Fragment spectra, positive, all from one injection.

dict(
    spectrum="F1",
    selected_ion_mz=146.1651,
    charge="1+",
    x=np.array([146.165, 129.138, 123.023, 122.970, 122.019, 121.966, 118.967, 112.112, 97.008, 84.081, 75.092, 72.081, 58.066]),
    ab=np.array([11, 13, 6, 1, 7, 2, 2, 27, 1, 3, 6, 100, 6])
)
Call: Neutral formula C7H19N3 ([M+H]+); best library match spermidine, SMILES NCCCCNCCCN. (Organic nitrogen compounds / Organonitrogen compounds). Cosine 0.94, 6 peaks. Observed at 19.5 min.
Peaks: 146.165 C7H20N3+ (precursor) | 129.138 C7H17N2+ (NH3 lost) | 75.092 C3H11N2+ (C4H9N lost) | 72.081 C4H10N+ (C3H10N2 lost) | 58.066 C3H8N+ (C4H12N2 lost)

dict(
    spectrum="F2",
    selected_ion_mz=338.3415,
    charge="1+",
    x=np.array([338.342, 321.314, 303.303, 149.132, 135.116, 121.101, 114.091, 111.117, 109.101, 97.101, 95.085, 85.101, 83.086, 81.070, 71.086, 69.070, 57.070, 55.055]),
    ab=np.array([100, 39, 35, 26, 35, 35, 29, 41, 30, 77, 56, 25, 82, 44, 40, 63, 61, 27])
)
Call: Lipid FA 22:1 amide (C22H43NO, [M+H]+), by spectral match. The chain is known only by its carbons and double bonds. Belongs to fatty acid amide. Observed at 16.1 min.
Peaks: 338.342 C22H44NO+ (precursor) | 321.314 C22H41O+ (NH3 lost) | 303.303 C22H39+ (H2O + NH3 lost) | 149.132 C11H17+ | 135.116 C10H15+ | 121.101 C9H13+ | 114.091 C6H12NO+ | 111.117 C8H15+ | 109.101 C8H13+ | 97.101 C7H13+ | 95.085 C7H11+ | 85.101 C6H13+ | 83.086 C6H11+ | 81.070 C6H9+ | 71.086 C5H11+ | 69.070 C5H9+ | 57.070 C4H9+ | 55.055 C4H7+

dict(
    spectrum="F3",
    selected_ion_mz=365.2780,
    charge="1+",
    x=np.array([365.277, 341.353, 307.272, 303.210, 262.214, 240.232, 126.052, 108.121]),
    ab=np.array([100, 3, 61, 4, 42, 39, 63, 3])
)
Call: [M+Na]+ of C19H38N2O3: Lauramidopropyl betaine, CCCCCCCCCCCC(=O)NCCC[N+](C)(C)CC(=O)[O-], or an isomer much like it. Likely class: Carboxylic acids and derivatives. Observed at 7.9 min.
Ranked candidates for C19H38N2O3 [M+Na]+: Lauramidopropyl betaine, CCCCCCCCCCCC(=O)NCCC[N+](C)(C)CC(=O)[O-] (94%) | none of these (6%)
Peaks: 365.277 C19H38N2NaO3+ (precursor) | 307.272 C17H36N2NaO+ (C2H2O2 lost) | 262.214 C15H29NNaO+ | 240.232 C15H30NO+ | 126.052 C4H9NNaO2+

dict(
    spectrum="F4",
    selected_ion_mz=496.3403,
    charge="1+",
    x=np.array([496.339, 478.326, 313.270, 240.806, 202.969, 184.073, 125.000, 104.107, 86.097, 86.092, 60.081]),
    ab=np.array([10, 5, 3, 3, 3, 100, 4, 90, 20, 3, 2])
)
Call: lysophosphatidylcholine; LPC 16:0; C24H50NO7P; [M+H]+. Observed at 10.6 min.
Peaks: 496.339 C24H51NO7P+ (precursor) | 184.073 C5H15NO4P+ | 125.000 C2H6O4P+ | 104.107 C5H14NO+ | 86.097 C5H12N+

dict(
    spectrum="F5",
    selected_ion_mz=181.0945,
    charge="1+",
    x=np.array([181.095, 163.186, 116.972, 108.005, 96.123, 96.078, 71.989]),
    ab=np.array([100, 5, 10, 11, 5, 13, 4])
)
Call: C7H14N2NaO2+; most likely C7H14N2O2 as [M+Na]+. No structure assigned. Observed at 17.1 min.
Ranked candidates for C7H14N2O2 [M+Na]+: N-(diethylcarbamoyl)acetamide, CCN(CC)C(=O)NC(C)=O (10%) | none of these (90%)
Peaks: 181.095 C7H14N2NaO2+ (precursor) | 108.005 C3H3NNaO2+ (C4H11N lost) | 96.078 C4H11NNa+ (C3H3NO2 lost)

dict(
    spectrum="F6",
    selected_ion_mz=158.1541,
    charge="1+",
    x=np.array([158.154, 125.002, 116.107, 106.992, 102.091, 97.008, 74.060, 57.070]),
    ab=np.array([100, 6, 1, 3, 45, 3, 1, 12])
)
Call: C9H20NO+; most likely C9H19NO as [M+H]+. No structure assigned. Observed at 7.2 min.
Peaks: 158.154 C9H20NO+ (precursor) | 102.091 C5H12NO+ (C4H8 lost) | 57.070 C4H9+

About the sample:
MS platform: Q Exactive
Study design: Benchmarking dataset using NIST 1950 standard reference serum to test dilutions and in-source fragmentation settings. Runs differ in in-source fragmentation energy and include solvent-extraction blanks.
Run type: blank
Dataset: Benchmarking dataset - NIST 1950 Serum - Dilutions and in-source fragmentation experiments
